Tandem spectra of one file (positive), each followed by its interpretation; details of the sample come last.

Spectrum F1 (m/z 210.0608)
- 87.044   6
- 129.018   100 (C5H5O4+)
- 130.022   6
- 139.003   22
- 147.029   52 (C5H7O5+)
- 157.013   48 (C6H5O5+)
- 175.024   15 (C6H7O6+)
- 192.065   4
Call: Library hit: Citric acid; C6H8O7; [M+NH4]+; O=C(O)CC(O)(CC(=O)O)C(=O)O. No standard was run, so an isomer is possible. (Organic acids and derivatives / Carboxylic acids and derivatives). It comes off at 0.4 min.

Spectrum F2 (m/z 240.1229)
- 70.065   2 (C4H8N+)
- 85.028   1 (C4H5O2+)
- 87.044   2 (C4H7O2+)
- 89.060   1 (C4H9O2+)
- 112.087   1
- 135.044   1 (C8H7O2+)
- 136.076   1 (C8H10NO+)
- 137.060   1 (C8H9O2+)
- 138.055   1 (C7H8NO2+)
- 146.060   2 (C9H8NO+)
- 153.018   1 (C7H5O4+)
- 154.050   1 (C7H8NO3+)
- 164.071   1 (C9H10NO2+)
- 178.086   5 (C10H12NO2+)
- 179.089   1
- 181.049   1 (C9H9O4+)
- 196.097   6 (C10H14NO3+)
- 196.132   1 (C11H18NO2+)
- 197.100   1
- 208.060   1
- 208.097   2 (C11H14NO3+)
- 222.077   1
- 222.113   8 (C12H16NO3+)
- 223.060   2
- 223.117   1
- 240.123   100 (C12H18NO4+ precursor)
Call: Likely formula C12H17NO4 ([M+H]+, ion C12H18NO4+). Confidence 0.71. It comes off at 0.5 min.

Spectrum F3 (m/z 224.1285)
- 56.965   2
- 58.066   11 (C3H8N+)
- 60.081   8 (C3H10N+)
- 79.054   9 (C6H7+)
- 85.028   4 (C4H5O2+)
- 87.044   7 (C4H7O2+)
- 91.054   5 (C7H7+)
- 93.070   28 (C7H9+)
- 95.049   4 (C6H7O+)
- 107.049   2 (C7H7O+)
- 113.964   2
- 119.049   6 (C8H7O+)
- 121.065   16 (C8H9O+)
- 138.055   5 (C7H8NO2+)
- 141.959   4
- 155.975   13
- 164.071   6 (C9H10NO2+)
- 165.055   41 (C9H9O3+)
- 166.058   4
- 177.956   6
- 178.072   5
- 179.070   6 (C10H11O3+)
- 192.065   3
- 200.972   8
- 201.007   15
- 206.081   5
- 219.017   4
- 224.128   100 (C12H18NO3+ precursor)
Call: Ion formula C12H18NO3+; adduct and structure open. Confidence 1.00. It comes off at 0.5 min.

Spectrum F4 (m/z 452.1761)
- 57.034   22 (C3H5O+)
- 61.029   10 (C2H5O2+)
- 69.034   26 (C4H5O+)
- 73.029   69 (C3H5O2+)
- 85.029   43 (C4H5O2+)
- 87.044   20 (C4H7O2+)
- 97.028   58 (C5H5O2+)
- 109.029   42 (C6H5O2+)
- 115.039   85 (C5H7O3+)
- 127.039   24 (C6H7O3+)
- 133.050   33 (C5H9O4+)
- 141.055   100 (C7H9O3+)
- 142.058   5
- 145.049   22 (C6H9O4+)
- 150.076   11 (C5H12NO4+)
- 153.055   8 (C8H9O3+)
- 165.055   14 (C9H9O3+)
- 177.055   15 (C10H9O3+)
- 207.066   8 (C11H11O4+)
- 219.065   8 (C12H11O4+)
- 237.076   13 (C12H13O5+)
- 241.070   4 (C11H13O6+)
- 267.086   8
- 447.346   4
Call: Likely formula C18H26O12 ([M+NH4]+, ion C18H30NO12+). Likely class: Organooxygen compounds. Confidence 0.99. It comes off at 0.5 min.
Structure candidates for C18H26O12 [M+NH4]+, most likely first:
- COc1cc(OC2OC(COC3OCC(O)C(O)C3O)C(O)C(O)C2O)ccc1O: 30%
- Capparoside a, COc1cc(O)ccc1OC1OC(COC2OCC(O)C(O)C2O)C(O)C(O)C1O: 11%
- not listed: 59%

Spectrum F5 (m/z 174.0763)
- 57.034   8 (C3H5O+)
- 60.056   8
- 69.034   15 (C4H5O+)
- 70.065   16 (C4H8N+)
- 71.049   13 (C4H7O+)
- 72.045   23 (C3H6NO+)
- 84.045   14 (C4H6NO+)
- 85.029   11 (C4H5O2+)
- 86.060   33 (C4H8NO+)
- 87.044   13 (C4H7O2+)
- 95.049   7 (C6H7O+)
- 96.044   22 (C5H6NO+)
- 97.029   12 (C5H5O2+)
- 97.065   10 (C6H9O+)
- 99.044   8 (C5H7O2+)
- 99.081   10 (C6H11O+)
- 104.071   8 (C4H10NO2+)
- 111.044   11 (C6H7O2+)
- 113.059   12 (C6H9O2+)
- 114.055   25 (C5H8NO2+)
- 116.070   8 (C5H10NO2+)
- 122.019   19
- 128.071   13 (C6H10NO2+)
- 128.107   10
- 132.066   100 (C5H10NO3+)
- 139.075   10
- 150.014   24
- 174.076   17 (C7H12NO4+ precursor)
Call: Likely formula C7H11NO4 ([M+H]+, ion C7H12NO4+). Confidence 0.85. It comes off at 0.6 min.
Structure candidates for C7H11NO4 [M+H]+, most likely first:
- Oxaceprol, CC(=O)N1CC(O)CC1C(=O)O: 15%
- not listed: 85%

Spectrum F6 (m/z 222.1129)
- 58.066   29 (C3H8N+)
- 59.073   2
- 81.034   2 (C5H5O+)
- 85.029   2 (C4H5O2+)
- 90.055   2 (C3H8NO2+)
- 90.977   17
- 91.054   9 (C7H7+)
- 93.070   2 (C7H9+)
- 95.085   2 (C7H11+)
- 97.028   2 (C5H5O2+)
- 109.028   2 (C6H5O2+)
- 109.064   2 (C7H9O+)
- 111.045   2 (C6H7O2+)
- 119.049   34 (C8H7O+)
- 120.052   2
- 121.065   3 (C8H9O+)
- 127.039   2 (C6H7O3+)
- 133.065   2 (C9H9O+)
- 135.044   10 (C8H7O2+)
- 149.060   2 (C9H9O2+)
- 163.039   12 (C9H7O3+)
- 163.075   2 (C10H11O2+)
- 166.086   13 (C9H12NO2+)
- 177.055   3 (C10H9O3+)
- 178.123   30 (C11H16NO+)
- 179.126   3
- 204.102   7 (C12H14NO2+)
- 222.113   100 (C12H16NO3+ precursor)
Call: Ion formula C12H16NO3+; adduct and structure open. Confidence 1.00. It comes off at 0.6 min.
Structure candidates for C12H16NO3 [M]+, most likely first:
- C[N+](C)(C)CC(=O)c1ccc(C(=O)O)cc1 (in silico): 9%
- C[N+](C)(C)C(C(=O)O)C(=O)c1ccccc1 (in silico): 7%
- not listed: 84%

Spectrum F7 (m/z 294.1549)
- 57.034   5 (C3H5O+)
- 61.029   7 (C2H5O2+)
- 69.034   6 (C4H5O+)
- 73.029   5 (C3H5O2+)
- 79.054   31 (C6H7+)
- 85.029   64 (C4H5O2+)
- 91.927   5
- 97.029   18 (C5H5O2+)
- 97.065   100 (C6H9O+)
- 98.068   4
- 127.039   21 (C6H7O3+)
- 145.049   25 (C6H9O4+)
- 249.134   4 (C11H21O6+)
- 266.104   5
Call: Likely formula C12H20O7 ([M+NH4]+, ion C12H24NO7+). Likely class: Organooxygen compounds. Confidence 0.97. It comes off at 0.7 min.
Structure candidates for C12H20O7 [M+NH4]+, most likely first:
- O=C1CCC(OC2OC(CO)C(O)C(O)C2O)CC1: 7%
- OCC1OC(OC2CC=CCC2O)C(O)C(O)C1O (in silico): 6%
- not listed: 87%

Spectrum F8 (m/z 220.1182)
- 85.029   6 (C4H5O2+)
- 90.055   5
- 90.977   37
- 93.070   11 (C7H9+)
- 97.065   4 (C6H9O+)
- 107.049   20 (C7H7O+)
- 111.080   12 (C7H11O+)
- 121.065   13 (C8H9O+)
- 125.060   10 (C7H9O2+)
- 139.075   95 (C8H11O2+)
- 140.079   10
- 143.070   7 (C7H11O3+)
- 149.060   9 (C9H9O2+)
- 167.070   100 (C9H11O3+)
- 168.074   10
- 178.086   11
- 185.081   49 (C9H13O4+)
- 186.084   7
- 202.086   8
- 203.092   9 (C9H15O5+)
Call: Likely formula C9H14O5 ([M+NH4]+, ion C9H18NO5+). Confidence 1.00. It comes off at 0.7 min.

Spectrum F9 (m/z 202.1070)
- 55.018   5 (C3H3O+)
- 84.960   6
- 86.060   18
- 87.044   5 (C4H7O2+)
- 93.070   14 (C7H9+)
- 97.065   6 (C6H9O+)
- 99.044   7 (C5H7O2+)
- 111.080   15 (C7H11O+)
- 121.065   9 (C8H9O+)
- 125.060   7 (C7H9O2+)
- 138.055   8
- 139.075   100 (C8H11O2+)
- 149.060   5 (C9H9O2+)
- 156.138   7
- 166.050   12
- 167.070   55 (C9H11O3+)
- 185.081   20 (C9H13O4+)
Call: Ion formula C9H16NO4+; adduct and structure open. Confidence 1.00. It comes off at 0.8 min.

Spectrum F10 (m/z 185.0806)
- 55.018   11 (C3H3O+)
- 79.054   8 (C6H7+)
- 83.086   9 (C6H11+)
- 84.045   5
- 84.960   26
- 85.028   11 (C4H5O2+)
- 93.070   35 (C7H9+)
- 95.049   4 (C6H7O+)
- 95.086   4 (C7H11+)
- 97.065   8 (C6H9O+)
- 98.060   5
- 102.970   6
- 107.049   6 (C7H7O+)
- 111.080   38 (C7H11O+)
- 113.964   5
- 116.972   5
- 117.980   8
- 121.065   30 (C8H9O+)
- 125.060   8 (C7H9O2+)
- 126.055   14
- 139.075   100 (C8H11O2+)
- 140.079   10
- 143.997   6
- 144.065   5
- 149.060   7 (C9H9O2+)
- 162.007   4
- 167.070   17 (C9H11O3+)
Call: Ion formula C9H13O4+; adduct and structure open. Confidence 1.00. Co-elutes with F8, which gives this ion as a fragment: possibly formed in the source. It comes off at 0.8 min.

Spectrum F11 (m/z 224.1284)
- 56.965   2
- 58.066   15 (C3H8N+)
- 60.081   10 (C3H10N+)
- 70.066   5 (C4H8N+)
- 79.055   10 (C6H7+)
- 81.070   2 (C6H9+)
- 84.960   2
- 91.054   5 (C7H7+)
- 93.070   32 (C7H9+)
- 95.049   4 (C6H7O+)
- 119.049   6 (C8H7O+)
- 121.065   21 (C8H9O+)
- 122.097   9 (C8H12N+)
- 134.096   5 (C9H12N+)
- 137.964   2
- 139.039   6 (C7H7O3+)
- 141.959   2
- 155.975   12
- 156.983   2
- 164.118   2
- 165.055   50 (C9H9O3+)
- 166.058   5
- 177.956   7
- 179.070   7 (C10H11O3+)
- 181.145   3
- 200.972   10
- 201.007   2
- 224.128   100 (C12H18NO3+ precursor)
Call: Ion formula C12H18NO3+; adduct and structure open. Confidence 1.00. It comes off at 0.9 min.

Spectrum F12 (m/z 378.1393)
- 85.029   10 (C4H5O2+)
- 95.049   7 (C6H7O+)
- 97.028   4 (C5H5O2+)
- 123.044   15 (C7H7O2+)
- 140.047   47 (C7H8O3+•)
- 145.050   5 (C6H9O4+)
- 155.070   64 (C8H11O3+)
- 156.074   6
- 180.087   5 (C6H14NO5+)
- 181.049   11 (C9H9O4+)
- 199.060   100 (C9H11O5+)
- 200.064   10
- 309.093   4
Call: Glucosyringic acid, COc1cc(C(=O)O)cc(OC)c1OC1OC(CO)C(O)C(O)C1O or a close isomer (C15H20O10, [M+NH4]+). Likely class: Tannins. Confidence 0.94. It comes off at 0.9 min.
Structure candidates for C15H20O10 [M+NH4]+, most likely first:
- Glucosyringic acid, COc1cc(C(=O)O)cc(OC)c1OC1OC(CO)C(O)C(O)C1O: 40%
- Benzoic acid + 1O, 2MeO, O-Hex, COc1cc(C(=O)OC2OC(CO)C(O)C(O)C2O)cc(OC)c1O: 12%
- not listed: 48%

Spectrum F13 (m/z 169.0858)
- 67.055   12 (C5H7+)
- 79.054   30 (C6H7+)
- 81.034   9 (C5H5O+)
- 81.070   33 (C6H9+)
- 84.960   19
- 85.029   8 (C4H5O2+)
- 91.054   10 (C7H7+)
- 95.049   15 (C6H7O+)
- 95.086   47 (C7H11+)
- 97.065   17 (C6H9O+)
- 105.070   60 (C8H9+)
- 107.049   94 (C7H7O+)
- 108.052   9
- 109.028   13 (C6H5O2+)
- 109.065   31 (C7H9O+)
- 111.044   22 (C6H7O2+)
- 116.966   12
- 123.080   100 (C8H11O+)
- 124.084   9
- 125.060   27 (C7H9O2+)
- 127.039   11 (C6H7O3+)
- 133.065   11 (C9H9O+)
- 137.023   10
- 139.982   13
- 141.055   19 (C7H9O3+)
- 151.075   52 (C9H11O2+)
- 155.034   20
- 169.086   28 (C9H13O3+ precursor)
Call: Likely formula C9H12O3 ([M+H]+, ion C9H13O3+). Confidence 0.82. It comes off at 1.0 min.
Structure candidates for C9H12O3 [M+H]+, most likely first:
- Avellaneol, CC=CC=C(C=O)C(O)C(C)=O: 6%
- 4-[(2S)-2-methyl-5-oxo-2H-furan-4-yl]butanal, CC1C=C(CCCC=O)C(=O)O1: 4%
- not listed: 90%

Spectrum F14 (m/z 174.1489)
- 69.070   7 (C5H9+)
- 70.066   7 (C4H8N+)
- 71.050   8 (C4H7O+)
- 72.045   4 (C3H6NO+)
- 95.086   21 (C7H11+)
- 109.065   4
- 112.112   26 (C7H14N+)
- 113.096   6 (C7H13O+)
- 118.046   5
- 122.019   8
- 128.143   45 (C8H18N+)
- 130.123   100 (C7H16NO+)
- 131.126   8
- 150.014   11
- 156.138   38 (C9H18NO+)
Call: Likely formula C9H19NO2 ([M+H]+, ion C9H20NO2+). Confidence 0.92. It comes off at 1.0 min.

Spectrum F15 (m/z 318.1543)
- 61.029   6 (C2H5O2+)
- 69.034   9 (C4H5O+)
- 85.028   100 (C4H5O2+)
- 86.032   5
- 91.039   10 (C3H7O3+)
- 97.028   21 (C5H5O2+)
- 99.044   6 (C5H7O2+)
- 109.028   7 (C6H5O2+)
- 121.065   94 (C8H9O+)
- 122.068   9
- 127.039   32 (C6H7O3+)
- 145.049   50 (C6H9O4+)
- 159.081   5 (C11H11O+)
- 163.060   6 (C6H11O5+)
- 180.087   4
- 187.075   24 (C12H11O2+)
- 205.086   14 (C12H13O3+)
- 229.086   7 (C14H13O3+)
- 247.096   7 (C14H15O4+)
Call: C14H20O7, seen as [M+NH4]+. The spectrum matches Salidroside, OCC1OC(OCCc2ccc(O)cc2)C(O)C(O)C1O (MSI level 2). The spectrum does not separate it from 2-[4-(2-hydroxyethyl)phenoxy]-6-(hydroxymethyl)oxane-3,4,5-triol (OCCc1ccc(OC2OC(CO)C(O)C(O)C2O)cc1). Belongs to Organic oxygen compounds / Organooxygen compounds. It comes off at 1.1 min.

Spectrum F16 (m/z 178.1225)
- 58.066   19 (C3H8N+)
- 91.054   12 (C7H7+)
- 98.975   4
- 116.986   2
- 119.049   46 (C8H7O+)
- 120.052   4
- 121.065   15 (C8H9O+)
- 128.951   3
- 146.962   2
- 147.044   2
- 158.997   5
- 178.123   100 (C11H16NO+ precursor)
Call: Ion formula C11H16NO+; adduct and structure open. Confidence 1.00. It comes off at 1.1 min.
Structure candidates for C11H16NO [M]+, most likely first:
- (3-formylphenyl)methyl-trimethylazanium, C[N+](C)(C)Cc1cccc(C=O)c1: 17%
- (2-formylphenyl)methyl-trimethylazanium, C[N+](C)(C)Cc1ccccc1C=O: 17%
- trimethyl(phenacyl)azanium, C[N+](C)(C)CC(=O)c1ccccc1: 16%
- (4-formylphenyl)methyl-trimethylazanium, C[N+](C)(C)Cc1ccc(C=O)cc1: 4%
- not listed: 46%

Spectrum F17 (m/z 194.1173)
- 55.018   2 (C3H3O+)
- 58.066   15
- 81.034   4 (C5H5O+)
- 89.060   3
- 105.070   6 (C8H9+)
- 107.049   3 (C7H7O+)
- 109.029   3 (C6H5O2+)
- 133.065   10 (C9H9O+)
- 135.044   49 (C8H7O2+)
- 136.047   4
- 138.066   2
- 149.059   3 (C9H9O2+)
- 149.096   2 (C10H13O+)
- 161.060   7
- 170.973   3
- 177.054   4
- 194.117   100 (C11H16NO2+ precursor)
Call: Ion formula C11H16NO2+; adduct and structure open. Confidence 0.99. It comes off at 1.3 min.

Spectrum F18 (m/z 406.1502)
- 87.044   4 (C4H7O2+)
- 104.071   31 (C4H10NO2+)
- 123.044   13 (C7H7O2+)
- 139.039   6 (C7H7O3+)
- 147.044   4 (C9H7O2+)
- 151.039   49 (C8H7O3+)
- 181.049   6 (C9H9O4+)
- 193.048   4
- 303.086   100 (C16H15O6+)
- 304.089   21
Call: Likely formula C20H23NO8 ([M+H]+, ion C20H24NO8+). Likely class: Flavonoids. Confidence 0.94. It comes off at 1.5 min.
Structure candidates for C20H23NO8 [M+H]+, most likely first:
- O=C(O)CCCNCc1c(O)cc(O)c2c1OC(c1ccc(O)c(O)c1)C(O)C2 (in silico): 20%
- not listed: 80%

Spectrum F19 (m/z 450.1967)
- 57.034   5 (C3H5O+)
- 69.034   33 (C4H5O+)
- 85.029   37 (C4H5O2+)
- 87.044   48 (C4H7O2+)
- 97.028   58 (C5H5O2+)
- 98.032   4
- 115.039   100 (C5H7O3+)
- 116.042   5
- 121.065   27 (C8H9O+)
- 127.039   10 (C6H7O3+)
- 133.049   77 (C5H9O4+)
- 134.053   4
- 145.050   17 (C6H9O4+)
- 145.065   32 (C10H9O+)
- 150.076   13 (C5H12NO4+)
- 163.075   18 (C10H11O2+)
- 175.075   12 (C11H11O2+)
- 187.075   17 (C12H11O2+)
- 205.086   10 (C12H13O3+)
- 217.086   21 (C13H13O3+)
- 229.087   5
- 235.096   6 (C13H15O4+)
- 247.097   4 (C14H15O4+)
- 265.107   4
- 447.345   6
Call: osmanthuside H, OCC1(O)COC(OCC2OC(OCCc3ccc(O)cc3)C(O)C(O)C2O)C1O or a close isomer (C19H28O11, [M+NH4]+). Likely class: Phenols. Confidence 0.92. It comes off at 1.5 min.

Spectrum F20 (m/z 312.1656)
- 57.070   5 (C4H9+)
- 61.029   6 (C2H5O2+)
- 69.034   7 (C4H5O+)
- 69.070   16 (C5H9+)
- 71.050   5 (C4H7O+)
- 71.086   6 (C5H11+)
- 85.028   100 (C4H5O2+)
- 85.101   5 (C6H13+)
- 87.044   6 (C4H7O2+)
- 87.081   32 (C5H11O+)
- 91.039   6 (C3H7O3+)
- 97.028   34 (C5H5O2+)
- 99.044   5 (C5H7O2+)
- 115.039   6 (C5H7O3+)
- 127.039   33 (C6H7O3+)
- 133.049   5 (C5H9O4+)
- 133.086   5 (C6H13O3+)
- 145.050   60 (C6H9O4+)
- 151.039   47 (C8H7O3+)
- 153.018   5 (C7H5O4+)
- 163.059   5 (C6H11O5+)
- 177.050   6
Call: Likely formula C12H22O8 ([M+NH4]+, ion C12H26NO8+). Confidence 0.95. It comes off at 1.5 min.

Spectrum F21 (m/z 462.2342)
- 95.049   7 (C6H7O+)
- 111.044   5 (C6H7O2+)
- 123.080   5 (C8H11O+)
- 135.080   13 (C9H11O+)
- 159.080   5 (C11H11O+)
- 161.096   7 (C11H13O+)
- 165.091   8 (C10H13O2+)
- 175.076   11 (C11H11O2+)
- 175.112   5 (C12H15O+)
- 187.112   8 (C13H15O+)
- 193.086   5 (C11H13O3+)
- 199.111   7 (C14H15O+)
- 201.127   10 (C14H17O+)
- 203.107   16 (C13H15O2+)
- 211.112   6 (C15H15O+)
- 217.122   10 (C14H17O2+)
- 229.122   7 (C15H17O2+)
- 247.132   33 (C15H19O3+)
- 248.137   4
- 265.143   100 (C15H21O4+)
- 266.146   21
Call: Likely formula C21H32O10 ([M+NH4]+, ion C21H36NO10+). Likely class: Prenol lipids. Confidence 0.99. It comes off at 1.5 min.
Structure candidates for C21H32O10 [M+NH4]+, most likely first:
- dihydrophaseic acid 4-O-glucoside, CC(C=CC1(O)C2(C)COC1(C)CC(OC1OC(CO)C(O)C(O)C1O)C2)=CC(=O)O: 28%
- CC1C2(OC3OC(CO)C(O)C(O)C3O)CC34CC(=O)OC3(CC(O)C4C)C1(C)CO2: 5%
- not listed: 67%

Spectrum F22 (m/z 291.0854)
- 123.044   50 (C7H7O2+)
- 124.047   4
- 139.039   100 (C7H7O3+)
- 140.042   8
- 147.044   17 (C9H7O2+)
- 161.060   4 (C10H9O2+)
- 165.055   17 (C9H9O3+)
- 207.065   9 (C11H11O4+)
- 291.085   8 (C15H15O6+ precursor)
Call: C15H14O6, seen as [M+H]+. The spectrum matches epicatechin, Oc1cc(O)c2c(c1)OC(c1ccc(O)c(O)c1)C(O)C2 (MSI level 2). Could also be 3`,4,4`,5,7-Pentahydroxyflavan (Oc1cc(O)c2c(c1)OC(c1ccc(O)c(O)c1)CC2O). Belongs to Phenylpropanoids and polyketides > Flavonoids. It comes off at 1.5 min.

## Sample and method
Sample origin: Mus musculus
MS platform: Q Exactive
Preparation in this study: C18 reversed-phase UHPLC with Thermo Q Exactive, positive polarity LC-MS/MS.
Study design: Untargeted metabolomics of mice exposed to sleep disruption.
Strain: C57BL/6N
Method: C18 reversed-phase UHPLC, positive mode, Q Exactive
Treatment: sleep disruption (group not specified)
Data set: ONR MouseStudy
Keywords: Sleep disruption
